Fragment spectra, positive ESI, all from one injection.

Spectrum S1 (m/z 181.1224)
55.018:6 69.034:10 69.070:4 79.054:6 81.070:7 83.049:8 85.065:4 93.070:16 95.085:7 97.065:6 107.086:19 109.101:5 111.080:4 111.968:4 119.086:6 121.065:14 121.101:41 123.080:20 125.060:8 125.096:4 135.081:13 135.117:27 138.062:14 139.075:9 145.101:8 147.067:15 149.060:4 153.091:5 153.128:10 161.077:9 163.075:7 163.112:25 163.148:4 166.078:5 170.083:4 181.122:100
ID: Fragment formulas: 163.112 C11H15O+, 135.117 C10H15+, 123.080 C8H11O+, 121.101 C9H13+, 107.086 C8H11+, 93.070 C7H9+. Ion formula C11H17O2+; adduct and structure open. Eluted at 8.3 min.

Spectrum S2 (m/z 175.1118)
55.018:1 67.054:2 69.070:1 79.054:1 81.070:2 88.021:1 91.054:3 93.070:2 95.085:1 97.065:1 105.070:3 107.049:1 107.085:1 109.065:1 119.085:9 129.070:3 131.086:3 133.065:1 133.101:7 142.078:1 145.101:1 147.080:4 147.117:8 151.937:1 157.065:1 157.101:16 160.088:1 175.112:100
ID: Fragments: 157.101 C12H13+, 147.117 C11H15+, 119.085 C9H11+. Ion formula C12H15O+; adduct and structure open. Possibly formed in the source. Eluted at 8.3 min.

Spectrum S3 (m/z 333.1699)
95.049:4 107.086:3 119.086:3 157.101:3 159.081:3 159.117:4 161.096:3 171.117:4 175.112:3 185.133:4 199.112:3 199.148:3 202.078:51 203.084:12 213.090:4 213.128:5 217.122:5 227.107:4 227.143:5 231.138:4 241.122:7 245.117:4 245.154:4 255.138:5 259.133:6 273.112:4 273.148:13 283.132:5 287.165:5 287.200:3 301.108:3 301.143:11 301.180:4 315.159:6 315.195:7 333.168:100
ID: Fragment formulas: 301.143 C18H21O4+, 273.148 C17H21O3+, 241.122 C16H17O2+. Ion formula C19H25O5+; adduct and structure open. Eluted at 8.3 min.

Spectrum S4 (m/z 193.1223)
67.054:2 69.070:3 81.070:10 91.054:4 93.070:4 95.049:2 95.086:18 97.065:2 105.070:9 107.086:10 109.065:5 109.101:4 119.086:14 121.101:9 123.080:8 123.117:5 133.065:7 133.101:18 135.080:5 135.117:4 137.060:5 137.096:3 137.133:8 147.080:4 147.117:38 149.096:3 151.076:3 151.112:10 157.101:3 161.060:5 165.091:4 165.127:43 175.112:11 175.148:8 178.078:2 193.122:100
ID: Main product ions: 165.127 C11H17O+, 147.117 C11H15+. Ion formula C12H17O2+; adduct and structure open. Eluted at 8.3 min.

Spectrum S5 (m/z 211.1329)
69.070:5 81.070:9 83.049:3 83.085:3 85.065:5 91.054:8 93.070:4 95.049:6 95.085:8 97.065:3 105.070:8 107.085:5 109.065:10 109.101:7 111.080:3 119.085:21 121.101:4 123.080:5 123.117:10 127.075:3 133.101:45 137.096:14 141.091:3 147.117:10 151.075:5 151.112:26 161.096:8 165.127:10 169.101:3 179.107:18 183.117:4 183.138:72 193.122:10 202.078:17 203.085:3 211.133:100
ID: Assigned ions: 183.138 C11H19O2+, 151.112 C10H15O+, 133.101 C10H13+. Ion formula C12H19O3+; adduct and structure open. Eluted at 8.3 min.

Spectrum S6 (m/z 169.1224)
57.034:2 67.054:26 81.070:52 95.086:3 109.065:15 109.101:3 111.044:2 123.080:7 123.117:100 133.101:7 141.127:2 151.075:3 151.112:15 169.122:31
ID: Assigned ions: 123.117 C9H15+, 81.070 C6H9+. Ion formula C10H17O2+; adduct and structure open. Eluted at 8.3 min.

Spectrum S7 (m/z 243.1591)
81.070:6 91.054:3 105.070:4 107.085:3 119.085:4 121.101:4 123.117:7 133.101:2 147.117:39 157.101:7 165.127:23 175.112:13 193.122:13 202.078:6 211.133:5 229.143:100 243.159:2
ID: Fragment formulas: 229.143 C12H21O4+, 165.127 C11H17O+, 147.117 C11H15+. Ion formula C13H23O4+; adduct and structure open. Eluted at 8.3 min.

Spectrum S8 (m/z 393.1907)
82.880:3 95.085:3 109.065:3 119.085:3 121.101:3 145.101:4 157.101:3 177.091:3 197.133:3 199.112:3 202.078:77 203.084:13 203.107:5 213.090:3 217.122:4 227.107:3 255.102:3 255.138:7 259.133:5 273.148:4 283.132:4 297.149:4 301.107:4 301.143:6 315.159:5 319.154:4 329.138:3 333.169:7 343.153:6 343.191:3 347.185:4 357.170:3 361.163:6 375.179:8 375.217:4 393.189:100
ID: Peaks explained: 375.179 C21H27O6+, 343.153 C20H23O5+, 333.169 C19H25O5+, 255.138 C17H19O2+. Likely formula C21H28O7 ([M+H]+, ion C21H29O7+). Eluted at 8.3 min.

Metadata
Listed for the study as a whole: Synechococcus, environmental samples
Instrument: Orbitrap Exploris 480
Material: marine DOM extract only
Method: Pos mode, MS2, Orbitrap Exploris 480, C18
Title: DOM Interlab Ring Trial LCMS - Lab 26
MassIVE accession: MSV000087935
